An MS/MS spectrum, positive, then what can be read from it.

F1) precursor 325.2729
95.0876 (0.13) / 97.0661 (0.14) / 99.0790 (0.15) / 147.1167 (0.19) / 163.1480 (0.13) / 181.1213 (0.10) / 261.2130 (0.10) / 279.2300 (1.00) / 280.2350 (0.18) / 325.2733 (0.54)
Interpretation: Composition C20H37O3+; not identified further. Confidence 0.95. It comes off at 503 s.
Peak assignments: 325.2733 C20H37O3+ (precursor) | 279.2300 C18H31O2+ | 181.1213 C11H17O2+ | 163.1480 C12H19+ | 147.1167 C11H15+

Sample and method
Source: Mus musculus
Acquired on: Bruker impact HD (Q-TOF)
Preparation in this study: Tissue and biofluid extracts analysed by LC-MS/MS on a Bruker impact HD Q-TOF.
Time: embryonic day 17.5
Study: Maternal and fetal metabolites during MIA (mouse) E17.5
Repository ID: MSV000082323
